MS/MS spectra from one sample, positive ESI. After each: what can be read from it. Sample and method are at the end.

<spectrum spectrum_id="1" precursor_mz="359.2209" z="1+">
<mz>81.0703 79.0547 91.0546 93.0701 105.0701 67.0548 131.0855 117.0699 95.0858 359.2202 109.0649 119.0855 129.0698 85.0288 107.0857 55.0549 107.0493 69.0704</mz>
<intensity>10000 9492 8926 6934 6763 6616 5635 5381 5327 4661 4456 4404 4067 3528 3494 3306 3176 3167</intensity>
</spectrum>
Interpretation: Composition C22H31O4+; not identified further. Estimated probability 1.00. Retention time: 167 s.
Peak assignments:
359.2202 precursor
131.0855 C10H11+
129.0698 C10H9+
119.0855 C9H11+
117.0699 C9H9+
109.0649 C7H9O+
107.0857 C8H11+
107.0493 C7H7O+
105.0701 C8H9+
95.0858 C7H11+
93.0701 C7H9+
91.0546 C7H7+
85.0288 C4H5O2+
81.0703 C6H9+
79.0547 C6H7+
69.0704 C5H9+
67.0548 C5H7+
55.0549 C4H7+

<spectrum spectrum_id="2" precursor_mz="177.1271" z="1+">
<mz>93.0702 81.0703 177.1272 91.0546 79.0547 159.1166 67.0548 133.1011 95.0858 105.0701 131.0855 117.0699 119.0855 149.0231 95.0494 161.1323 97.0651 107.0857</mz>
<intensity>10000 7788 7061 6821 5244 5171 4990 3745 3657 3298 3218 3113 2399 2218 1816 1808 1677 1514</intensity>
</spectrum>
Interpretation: Composition C12H17O+; not identified further. Estimated probability 1.00. Retention time: 168 s.
Peak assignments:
177.1272 precursor
159.1166 C12H15+ loss of H2O
133.1011 C10H13+ loss of C2H4O
131.0855 C10H11+ loss of C2H6O
119.0855 C9H11+ loss of C3H6O
117.0699 C9H9+ loss of C3H8O
107.0857 C8H11+ loss of C4H6O
105.0701 C8H9+ loss of C4H8O
97.0651 C6H9O+ loss of C6H8
95.0858 C7H11+ loss of C5H6O
95.0494 C6H7O+ loss of C6H10
93.0702 C7H9+ loss of C5H8O
91.0546 C7H7+ loss of C5H10O
81.0703 C6H9+ loss of C6H8O
79.0547 C6H7+ loss of C6H10O
67.0548 C5H7+

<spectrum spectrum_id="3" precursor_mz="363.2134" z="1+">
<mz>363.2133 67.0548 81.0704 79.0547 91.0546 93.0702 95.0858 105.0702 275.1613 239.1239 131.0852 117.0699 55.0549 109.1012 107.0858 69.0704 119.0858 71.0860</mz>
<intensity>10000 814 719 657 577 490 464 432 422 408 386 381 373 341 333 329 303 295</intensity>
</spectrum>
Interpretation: Tentative composition C19H32NaO5+. Another ion of the same compound would help confirm this. Estimated probability 0.84. Retention time: 168 s.
Peak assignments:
363.2133 precursor
275.1613 C15H24NaO3+ loss of C4H8O2
131.0852 C10H11+
119.0858 C9H11+
117.0699 C9H9+
109.1012 C8H13+
107.0858 C8H11+
105.0702 C8H9+
95.0858 C7H11+
93.0702 C7H9+
91.0546 C7H7+
81.0704 C6H9+
79.0547 C6H7+
71.0860 C5H11+
69.0704 C5H9+
67.0548 C5H7+
55.0549 C4H7+

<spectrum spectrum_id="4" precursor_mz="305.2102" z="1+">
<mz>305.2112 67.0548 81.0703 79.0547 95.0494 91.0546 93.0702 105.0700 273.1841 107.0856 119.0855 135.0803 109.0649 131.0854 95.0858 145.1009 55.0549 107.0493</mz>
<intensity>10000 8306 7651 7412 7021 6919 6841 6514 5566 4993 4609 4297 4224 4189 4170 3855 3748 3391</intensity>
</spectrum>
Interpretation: Composition C19H29O3+; not identified further. Estimated probability 1.00. Retention time: 169 s.
Peak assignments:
305.2112 precursor
145.1009 C11H13+
135.0803 C9H11O+
131.0854 C10H11+
119.0855 C9H11+
109.0649 C7H9O+
107.0856 C8H11+
107.0493 C7H7O+
105.0700 C8H9+
95.0858 C7H11+
95.0494 C6H7O+
93.0702 C7H9+
91.0546 C7H7+
81.0703 C6H9+
79.0547 C6H7+
67.0548 C5H7+
55.0549 C4H7+

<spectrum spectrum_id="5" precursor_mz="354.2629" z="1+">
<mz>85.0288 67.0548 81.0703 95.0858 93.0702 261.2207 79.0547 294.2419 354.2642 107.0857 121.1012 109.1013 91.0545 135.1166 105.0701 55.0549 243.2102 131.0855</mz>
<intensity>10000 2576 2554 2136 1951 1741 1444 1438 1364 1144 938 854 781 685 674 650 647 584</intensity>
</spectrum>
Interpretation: Composition C20H36NO4+; not identified further. Estimated probability 0.96. Retention time: 170 s.
Peak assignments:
354.2642 precursor
261.2207 C18H29O+ loss of C2H7NO3
243.2102 C18H27+
135.1166 C10H15+
131.0855 C10H11+
109.1013 C8H13+
107.0857 C8H11+
105.0701 C8H9+
95.0858 C7H11+
93.0702 C7H9+
91.0545 C7H7+
85.0288 C4H5O2+
81.0703 C6H9+
79.0547 C6H7+
67.0548 C5H7+
55.0549 C4H7+

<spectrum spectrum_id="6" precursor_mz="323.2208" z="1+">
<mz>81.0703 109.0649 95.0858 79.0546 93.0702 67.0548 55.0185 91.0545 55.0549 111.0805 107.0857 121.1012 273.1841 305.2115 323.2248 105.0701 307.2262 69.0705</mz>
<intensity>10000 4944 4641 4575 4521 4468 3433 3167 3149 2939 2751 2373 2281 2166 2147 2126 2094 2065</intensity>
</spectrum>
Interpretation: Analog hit: FA 18:3;O2 | [M+H-H2O]+ | delta +30.0106 | +CH2O. 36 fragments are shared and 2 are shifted. That gives C19H31O4+. The scaffold is a hypothesis. Retention time: 171 s.
Peak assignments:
323.2248 precursor
305.2115 C19H29O3+ loss of H2O
111.0805 C7H11O+
109.0649 C7H9O+
107.0857 C8H11+
105.0701 C8H9+
95.0858 C7H11+
93.0702 C7H9+
91.0545 C7H7+
81.0703 C6H9+
79.0546 C6H7+
69.0705 C5H9+
67.0548 C5H7+
55.0549 C4H7+
55.0185 C3H3O+

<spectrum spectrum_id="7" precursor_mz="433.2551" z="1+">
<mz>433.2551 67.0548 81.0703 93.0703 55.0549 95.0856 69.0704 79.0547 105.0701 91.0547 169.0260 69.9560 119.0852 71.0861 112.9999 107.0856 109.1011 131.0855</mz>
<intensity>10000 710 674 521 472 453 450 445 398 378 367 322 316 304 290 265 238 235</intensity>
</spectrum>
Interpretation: Likely formula C23H38O6 ([M+Na]+, ion C23H38NaO6+). Estimated probability 0.90. Retention time: 171 s.
Peak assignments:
433.2551 precursor
131.0855 C10H11+
119.0852 C9H11+
109.1011 C8H13+
107.0856 C8H11+
105.0701 C8H9+
95.0856 C7H11+
93.0703 C7H9+
91.0547 C7H7+
81.0703 C6H9+
79.0547 C6H7+
71.0861 C5H11+
69.0704 C5H9+
67.0548 C5H7+
55.0549 C4H7+

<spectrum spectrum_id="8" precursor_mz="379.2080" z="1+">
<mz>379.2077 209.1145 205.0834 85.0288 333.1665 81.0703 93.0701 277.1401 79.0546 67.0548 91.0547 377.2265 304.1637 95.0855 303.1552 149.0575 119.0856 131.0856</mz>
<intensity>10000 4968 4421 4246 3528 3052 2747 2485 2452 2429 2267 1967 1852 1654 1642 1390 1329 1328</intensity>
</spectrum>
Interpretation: Likely formula C19H32O6 ([M+Na]+, ion C19H32NaO6+). Estimated probability 0.93. Retention time: 171 s.
Peak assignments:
379.2077 precursor
333.1665 C17H26NaO5+ loss of C2H6O
209.1145 C10H18NaO3+
205.0834 C10H14NaO3+
149.0575 C7H10NaO2+
131.0856 C10H11+
119.0856 C9H11+
95.0855 C7H11+
93.0701 C7H9+
91.0547 C7H7+
85.0288 C4H5O2+
81.0703 C6H9+
79.0546 C6H7+
67.0548 C5H7+

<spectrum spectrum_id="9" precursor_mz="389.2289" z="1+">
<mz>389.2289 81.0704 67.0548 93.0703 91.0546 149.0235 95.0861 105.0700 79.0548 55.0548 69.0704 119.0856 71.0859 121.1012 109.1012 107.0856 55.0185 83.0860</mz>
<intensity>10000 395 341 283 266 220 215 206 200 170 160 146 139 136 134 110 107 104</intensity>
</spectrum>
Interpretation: Likely formula C21H34O5 ([M+Na]+, ion C21H34NaO5+). Estimated probability 0.95. Retention time: 171 s.
Peak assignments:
389.2289 precursor
149.0235 C8H5O3+
119.0856 C9H11+
109.1012 C8H13+
107.0856 C8H11+
105.0700 C8H9+
95.0861 C7H11+
93.0703 C7H9+
91.0546 C7H7+
83.0860 C6H11+
81.0704 C6H9+
79.0548 C6H7+
71.0859 C5H11+
69.0704 C5H9+
67.0548 C5H7+
55.0548 C4H7+
55.0185 C3H3O+

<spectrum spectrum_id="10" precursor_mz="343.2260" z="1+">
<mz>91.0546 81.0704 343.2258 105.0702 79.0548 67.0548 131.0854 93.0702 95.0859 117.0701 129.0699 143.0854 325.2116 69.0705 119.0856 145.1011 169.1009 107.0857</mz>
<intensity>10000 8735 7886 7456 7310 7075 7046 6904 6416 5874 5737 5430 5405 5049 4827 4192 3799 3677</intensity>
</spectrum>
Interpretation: Composition C22H31O3+; not identified further. Estimated probability 1.00. Retention time: 174 s.
Peak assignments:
343.2258 precursor
169.1009 C13H13+
145.1011 C11H13+
143.0854 C11H11+
131.0854 C10H11+
129.0699 C10H9+
119.0856 C9H11+
117.0701 C9H9+
107.0857 C8H11+
105.0702 C8H9+
95.0859 C7H11+
93.0702 C7H9+
91.0546 C7H7+
81.0704 C6H9+
79.0548 C6H7+
69.0705 C5H9+
67.0548 C5H7+

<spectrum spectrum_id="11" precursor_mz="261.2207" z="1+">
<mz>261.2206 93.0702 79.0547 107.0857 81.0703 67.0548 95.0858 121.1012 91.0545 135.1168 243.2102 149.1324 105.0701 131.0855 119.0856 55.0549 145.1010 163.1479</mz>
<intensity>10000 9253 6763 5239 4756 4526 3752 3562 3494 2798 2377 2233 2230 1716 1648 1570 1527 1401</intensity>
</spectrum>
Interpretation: Composition C18H29O+; not identified further. Estimated probability 1.00. Retention time: 174 s.
Peak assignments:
261.2206 precursor
243.2102 C18H27+ loss of H2O
163.1479 C12H19+ loss of C6H10O
149.1324 C11H17+
145.1010 C11H13+
135.1168 C10H15+
131.0855 C10H11+
119.0856 C9H11+
107.0857 C8H11+
105.0701 C8H9+
95.0858 C7H11+
93.0702 C7H9+
91.0545 C7H7+
81.0703 C6H9+
79.0547 C6H7+
67.0548 C5H7+
55.0549 C4H7+

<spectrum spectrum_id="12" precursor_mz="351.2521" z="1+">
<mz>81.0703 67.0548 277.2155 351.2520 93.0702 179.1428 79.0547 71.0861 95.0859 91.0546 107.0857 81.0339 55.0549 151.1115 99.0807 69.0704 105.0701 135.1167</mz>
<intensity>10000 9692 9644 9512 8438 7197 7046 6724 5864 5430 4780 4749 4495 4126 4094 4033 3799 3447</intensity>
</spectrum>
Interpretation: Composition C21H35O4+; not identified further. Estimated probability 1.00. Retention time: 175 s.
Peak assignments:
351.2520 precursor
179.1428 C12H19O+
151.1115 C10H15O+
135.1167 C10H15+
107.0857 C8H11+
105.0701 C8H9+
99.0807 C6H11O+
95.0859 C7H11+
93.0702 C7H9+
91.0546 C7H7+
81.0703 C6H9+
81.0339 C5H5O+
79.0547 C6H7+
71.0861 C5H11+
69.0704 C5H9+
67.0548 C5H7+
55.0549 C4H7+

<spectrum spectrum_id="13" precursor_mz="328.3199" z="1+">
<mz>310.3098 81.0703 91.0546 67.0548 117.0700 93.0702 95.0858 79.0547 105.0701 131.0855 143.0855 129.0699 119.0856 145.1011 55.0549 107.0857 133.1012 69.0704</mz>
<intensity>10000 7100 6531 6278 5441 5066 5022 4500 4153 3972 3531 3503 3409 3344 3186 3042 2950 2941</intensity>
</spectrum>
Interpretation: Tentative composition C20H42NO2+. Estimated probability 0.55. Retention time: 178 s.
Peak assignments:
310.3098 C20H40NO+ loss of H2O
133.1012 C10H13+
119.0856 C9H11+
107.0857 C8H11+
105.0701 C8H9+
95.0858 C7H11+
93.0702 C7H9+
91.0546 C7H7+
81.0703 C6H9+
79.0547 C6H7+
69.0704 C5H9+
67.0548 C5H7+
55.0549 C4H7+

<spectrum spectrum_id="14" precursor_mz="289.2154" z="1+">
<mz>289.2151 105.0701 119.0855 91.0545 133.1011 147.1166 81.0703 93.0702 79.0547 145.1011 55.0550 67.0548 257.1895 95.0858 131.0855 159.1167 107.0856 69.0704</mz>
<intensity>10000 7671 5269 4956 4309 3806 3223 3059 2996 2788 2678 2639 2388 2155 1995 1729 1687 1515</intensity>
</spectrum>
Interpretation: Composition C19H29O2+; not identified further. Estimated probability 1.00. Retention time: 178 s.
Peak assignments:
289.2151 precursor
257.1895 C18H25O+ loss of CH4O
159.1167 C12H15+
147.1166 C11H15+
145.1011 C11H13+
133.1011 C10H13+
131.0855 C10H11+
119.0855 C9H11+
107.0856 C8H11+
105.0701 C8H9+
95.0858 C7H11+
93.0702 C7H9+
91.0545 C7H7+
81.0703 C6H9+
79.0547 C6H7+
69.0704 C5H9+
67.0548 C5H7+
55.0550 C4H7+

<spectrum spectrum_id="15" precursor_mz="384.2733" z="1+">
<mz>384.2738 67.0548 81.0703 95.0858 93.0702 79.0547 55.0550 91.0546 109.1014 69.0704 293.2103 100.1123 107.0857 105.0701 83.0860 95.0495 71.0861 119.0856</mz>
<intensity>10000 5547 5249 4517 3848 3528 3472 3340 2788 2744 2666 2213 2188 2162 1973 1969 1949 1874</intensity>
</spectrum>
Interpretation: Composition C21H38NO5+; not identified further. Estimated probability 0.95. Retention time: 178 s.
Peak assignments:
384.2738 precursor
119.0856 C9H11+
109.1014 C8H13+
107.0857 C8H11+
105.0701 C8H9+
95.0858 C7H11+
95.0495 C6H7O+
93.0702 C7H9+
91.0546 C7H7+
83.0860 C6H11+
81.0703 C6H9+
79.0547 C6H7+
71.0861 C5H11+
69.0704 C5H9+
67.0548 C5H7+
55.0550 C4H7+

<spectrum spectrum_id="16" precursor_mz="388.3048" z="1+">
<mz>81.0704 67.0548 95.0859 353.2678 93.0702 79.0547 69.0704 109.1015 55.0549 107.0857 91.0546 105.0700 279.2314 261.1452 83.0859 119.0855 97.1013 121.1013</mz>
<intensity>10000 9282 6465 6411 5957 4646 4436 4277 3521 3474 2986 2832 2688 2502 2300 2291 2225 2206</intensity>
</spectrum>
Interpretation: Composition C21H42NO5+; not identified further. Estimated probability 1.00. Retention time: 180 s.
Peak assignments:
279.2314 C18H31O2+
119.0855 C9H11+
109.1015 C8H13+
107.0857 C8H11+
105.0700 C8H9+
97.1013 C7H13+
95.0859 C7H11+
93.0702 C7H9+
91.0546 C7H7+
83.0859 C6H11+
81.0704 C6H9+
79.0547 C6H7+
69.0704 C5H9+
67.0548 C5H7+
55.0549 C4H7+

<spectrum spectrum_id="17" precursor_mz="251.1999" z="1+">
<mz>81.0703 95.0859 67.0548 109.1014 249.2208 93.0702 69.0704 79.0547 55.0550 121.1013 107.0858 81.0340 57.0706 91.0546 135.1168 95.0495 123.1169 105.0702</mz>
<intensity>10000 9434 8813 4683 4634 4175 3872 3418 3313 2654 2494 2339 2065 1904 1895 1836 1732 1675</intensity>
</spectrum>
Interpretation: Composition C16H27O2+; not identified further. Likely class: Fatty Acyls. Estimated probability 1.00. Retention time: 180 s.
Peak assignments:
135.1168 C10H15+
123.1169 C9H15+
109.1014 C8H13+
107.0858 C8H11+
105.0702 C8H9+
95.0859 C7H11+
95.0495 C6H7O+
93.0702 C7H9+
91.0546 C7H7+
81.0703 C6H9+
81.0340 C5H5O+
79.0547 C6H7+
69.0704 C5H9+
67.0548 C5H7+
57.0706 C4H9+
55.0550 C4H7+

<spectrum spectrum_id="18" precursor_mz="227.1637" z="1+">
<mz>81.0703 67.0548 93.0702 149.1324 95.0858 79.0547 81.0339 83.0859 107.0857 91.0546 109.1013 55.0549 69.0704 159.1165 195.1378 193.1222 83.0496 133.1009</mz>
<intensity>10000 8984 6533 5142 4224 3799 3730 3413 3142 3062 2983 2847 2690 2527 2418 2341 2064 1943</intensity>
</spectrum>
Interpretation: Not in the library, but it fragments like FA 18:3;O offset by -68.0626 = -C5H8. (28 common, 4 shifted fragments) Ion C13H23O3+, neutral C13H22O3. Treat the relationship as a lead only. Retention time: 182 s.
Peak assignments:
149.1324 C11H17+ loss of C2H6O3
133.1009 C10H13+ loss of C3H10O3
109.1013 C8H13+
107.0857 C8H11+
95.0858 C7H11+
93.0702 C7H9+
91.0546 C7H7+
83.0859 C6H11+
83.0496 C5H7O+
81.0703 C6H9+
81.0339 C5H5O+
79.0547 C6H7+
69.0704 C5H9+
67.0548 C5H7+
55.0549 C4H7+

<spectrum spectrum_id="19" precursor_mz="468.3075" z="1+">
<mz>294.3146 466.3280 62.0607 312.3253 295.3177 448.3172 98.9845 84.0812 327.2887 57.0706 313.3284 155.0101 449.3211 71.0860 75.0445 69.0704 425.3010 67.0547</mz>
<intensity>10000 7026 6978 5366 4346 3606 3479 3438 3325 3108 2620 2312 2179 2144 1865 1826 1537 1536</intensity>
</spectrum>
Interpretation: LPE 17:0, C22H46NO7P, [M+H]+; lysophosphatidylethanolamine by its class-specific fragments. Retention time: 183 s.
Peak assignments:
327.2887 C20H39O3+
155.0101 C3H8O5P+
98.9845 H4O4P+
84.0812 C5H10N+
75.0445 C3H7O2+
71.0860 C5H11+
69.0704 C5H9+
67.0547 C5H7+
62.0607 C2H8NO+
57.0706 C4H9+

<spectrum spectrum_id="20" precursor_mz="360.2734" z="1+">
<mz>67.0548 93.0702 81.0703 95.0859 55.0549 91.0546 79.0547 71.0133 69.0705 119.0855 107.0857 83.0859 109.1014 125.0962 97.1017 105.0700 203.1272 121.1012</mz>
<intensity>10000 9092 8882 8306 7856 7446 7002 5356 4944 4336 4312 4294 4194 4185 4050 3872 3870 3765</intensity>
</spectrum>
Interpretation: Likely formula C19H34O5 ([M+NH4]+, ion C19H38NO5+). Estimated probability 0.96. Retention time: 183 s.
Peak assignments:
203.1272 C10H19O4+
125.0962 C8H13O+
119.0855 C9H11+
109.1014 C8H13+
107.0857 C8H11+
105.0700 C8H9+
97.1017 C7H13+
95.0859 C7H11+
93.0702 C7H9+
91.0546 C7H7+
83.0859 C6H11+
81.0703 C6H9+
79.0547 C6H7+
71.0133 C3H3O2+
69.0705 C5H9+
67.0548 C5H7+
55.0549 C4H7+

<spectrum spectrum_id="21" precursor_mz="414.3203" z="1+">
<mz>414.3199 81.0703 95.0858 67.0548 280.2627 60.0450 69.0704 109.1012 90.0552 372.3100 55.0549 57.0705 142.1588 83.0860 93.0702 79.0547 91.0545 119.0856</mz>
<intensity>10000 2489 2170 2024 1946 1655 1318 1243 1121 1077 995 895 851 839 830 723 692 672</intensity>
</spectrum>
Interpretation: Composition C23H44NO5+; not identified further. Estimated probability 0.96. Retention time: 184 s.
Peak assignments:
414.3199 precursor
372.3100 C21H42NO4+ loss of C2H2O
142.1588 C9H20N+
119.0856 C9H11+
109.1012 C8H13+
95.0858 C7H11+
93.0702 C7H9+
91.0545 C7H7+
90.0552 C3H8NO2+
83.0860 C6H11+
81.0703 C6H9+
79.0547 C6H7+
69.0704 C5H9+
67.0548 C5H7+
60.0450 C2H6NO+
57.0705 C4H9+
55.0549 C4H7+

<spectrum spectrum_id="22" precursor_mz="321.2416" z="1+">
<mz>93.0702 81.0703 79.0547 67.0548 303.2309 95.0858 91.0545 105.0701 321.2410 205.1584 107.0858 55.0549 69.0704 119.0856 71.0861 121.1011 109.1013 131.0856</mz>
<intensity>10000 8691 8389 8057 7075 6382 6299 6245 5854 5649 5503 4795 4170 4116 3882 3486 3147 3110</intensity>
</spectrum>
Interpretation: [M+H]+ of C20H32O3. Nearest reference: FA 20:4;O; the fit is partial. Ambiguous: 5-(1,2,4a,5-tetramethyl-7-oxo-3,4,8,8a-tetrahydro-2H-naphthalen-1-yl)-3-methylpentanoic acid fits too. Retention time: 184 s.
Peak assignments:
321.2410 precursor
205.1584 C14H21O+
131.0856 C10H11+
119.0856 C9H11+
109.1013 C8H13+
107.0858 C8H11+
105.0701 C8H9+
95.0858 C7H11+
93.0702 C7H9+
91.0545 C7H7+
81.0703 C6H9+
79.0547 C6H7+
71.0861 C5H11+
69.0704 C5H9+
67.0548 C5H7+
55.0549 C4H7+

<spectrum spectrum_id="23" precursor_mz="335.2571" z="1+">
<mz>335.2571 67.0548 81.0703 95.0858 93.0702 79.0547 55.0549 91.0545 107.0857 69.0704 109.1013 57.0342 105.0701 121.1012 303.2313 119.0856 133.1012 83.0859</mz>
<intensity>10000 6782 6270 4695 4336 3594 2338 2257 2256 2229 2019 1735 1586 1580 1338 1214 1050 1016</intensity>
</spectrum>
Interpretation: Composition C21H35O3+; not identified further. Estimated probability 1.00. Retention time: 185 s.
Peak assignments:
335.2571 precursor
303.2313 C20H31O2+ loss of CH4O
133.1012 C10H13+
119.0856 C9H11+
109.1013 C8H13+
107.0857 C8H11+
105.0701 C8H9+
95.0858 C7H11+
93.0702 C7H9+
91.0545 C7H7+
83.0859 C6H11+
81.0703 C6H9+
79.0547 C6H7+
69.0704 C5H9+
67.0548 C5H7+
57.0342 C3H5O+
55.0549 C4H7+

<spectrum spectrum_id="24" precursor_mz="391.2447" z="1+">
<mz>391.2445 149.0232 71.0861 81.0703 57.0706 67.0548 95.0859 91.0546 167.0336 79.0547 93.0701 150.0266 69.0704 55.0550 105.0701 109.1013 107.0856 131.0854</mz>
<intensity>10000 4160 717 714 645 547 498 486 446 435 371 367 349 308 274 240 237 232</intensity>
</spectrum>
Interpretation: Likely formula C21H36O5 ([M+Na]+, ion C21H36NaO5+). Estimated probability 0.92. Retention time: 185 s.
Peak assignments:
391.2445 precursor
167.0336 C8H7O4+
149.0232 C8H5O3+
131.0854 C10H11+
109.1013 C8H13+
107.0856 C8H11+
105.0701 C8H9+
95.0859 C7H11+
93.0701 C7H9+
91.0546 C7H7+
81.0703 C6H9+
79.0547 C6H7+
71.0861 C5H11+
69.0704 C5H9+
67.0548 C5H7+
57.0706 C4H9+
55.0550 C4H7+

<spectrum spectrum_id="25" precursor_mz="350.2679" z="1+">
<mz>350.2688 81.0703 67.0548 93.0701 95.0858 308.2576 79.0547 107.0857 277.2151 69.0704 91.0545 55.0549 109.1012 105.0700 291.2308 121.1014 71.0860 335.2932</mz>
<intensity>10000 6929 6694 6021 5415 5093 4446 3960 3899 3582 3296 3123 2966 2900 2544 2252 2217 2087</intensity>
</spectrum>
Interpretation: Composition C21H36NO3+; not identified further. Estimated probability 1.00. Retention time: 191 s.
Peak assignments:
350.2688 precursor
109.1012 C8H13+
107.0857 C8H11+
105.0700 C8H9+
95.0858 C7H11+
93.0701 C7H9+
91.0545 C7H7+
81.0703 C6H9+
79.0547 C6H7+
71.0860 C5H11+
69.0704 C5H9+
67.0548 C5H7+
55.0549 C4H7+

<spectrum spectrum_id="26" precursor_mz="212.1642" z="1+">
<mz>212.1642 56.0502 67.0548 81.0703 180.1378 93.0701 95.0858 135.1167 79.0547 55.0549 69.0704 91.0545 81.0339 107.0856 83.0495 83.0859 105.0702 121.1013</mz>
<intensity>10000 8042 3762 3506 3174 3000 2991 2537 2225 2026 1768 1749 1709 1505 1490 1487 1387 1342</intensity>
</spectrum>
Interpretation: Composition C12H22NO2+; not identified further. Estimated probability 0.99. Retention time: 193 s.
Peak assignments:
212.1642 precursor
180.1378 C11H18NO+ loss of CH4O
135.1167 C10H15+ loss of C2H7NO2
107.0856 C8H11+
105.0702 C8H9+
95.0858 C7H11+
93.0701 C7H9+
91.0545 C7H7+
83.0859 C6H11+
83.0495 C5H7O+
81.0703 C6H9+
81.0339 C5H5O+
79.0547 C6H7+
69.0704 C5H9+
67.0548 C5H7+
56.0502 C3H6N+
55.0549 C4H7+

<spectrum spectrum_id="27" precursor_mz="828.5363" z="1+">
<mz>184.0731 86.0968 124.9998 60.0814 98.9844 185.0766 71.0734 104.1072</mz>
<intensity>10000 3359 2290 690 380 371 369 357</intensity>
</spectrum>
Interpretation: Composition C42H80NNaO11P+; not identified further. Another ion of the same compound would help confirm this. Estimated probability 0.91. Retention time: 195 s.
Peak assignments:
86.0968 C5H12N+
60.0814 C3H10N+

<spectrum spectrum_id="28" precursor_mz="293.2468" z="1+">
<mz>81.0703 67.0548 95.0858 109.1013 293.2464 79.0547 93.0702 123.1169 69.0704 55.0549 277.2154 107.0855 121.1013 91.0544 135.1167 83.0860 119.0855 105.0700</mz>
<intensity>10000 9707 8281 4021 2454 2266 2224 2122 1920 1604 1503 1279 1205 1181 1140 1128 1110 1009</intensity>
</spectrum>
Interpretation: Composition C19H33O2+; not identified further. Likely class: Fatty Acyls. Estimated probability 1.00. Retention time: 210 s.
Peak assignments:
293.2464 precursor
135.1167 C10H15+
123.1169 C9H15+
119.0855 C9H11+
109.1013 C8H13+
107.0855 C8H11+
105.0700 C8H9+
95.0858 C7H11+
93.0702 C7H9+
91.0544 C7H7+
83.0860 C6H11+
81.0703 C6H9+
79.0547 C6H7+
69.0704 C5H9+
67.0548 C5H7+
55.0549 C4H7+

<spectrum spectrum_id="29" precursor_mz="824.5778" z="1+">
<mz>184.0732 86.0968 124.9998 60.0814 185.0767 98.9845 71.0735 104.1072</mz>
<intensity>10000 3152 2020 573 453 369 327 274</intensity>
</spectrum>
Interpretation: [M+H]+ of PC 38:5;O, C46H82NO9P. Estimated probability 0.94. Retention time: 217 s.
Peak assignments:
184.0732 C5H15NO4P+
124.9998 C2H6O4P+
86.0968 C5H12N+
60.0814 C3H10N+

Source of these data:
Organism or sample type: Mus musculus
Instrument: Q Exactive Plus
Health: acute Chagas disease
Method: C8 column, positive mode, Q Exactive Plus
Treatment: infected, benznidazole
Time: 17 days after infection
Material: oesophagus
Strain: C3H/HeJ
Data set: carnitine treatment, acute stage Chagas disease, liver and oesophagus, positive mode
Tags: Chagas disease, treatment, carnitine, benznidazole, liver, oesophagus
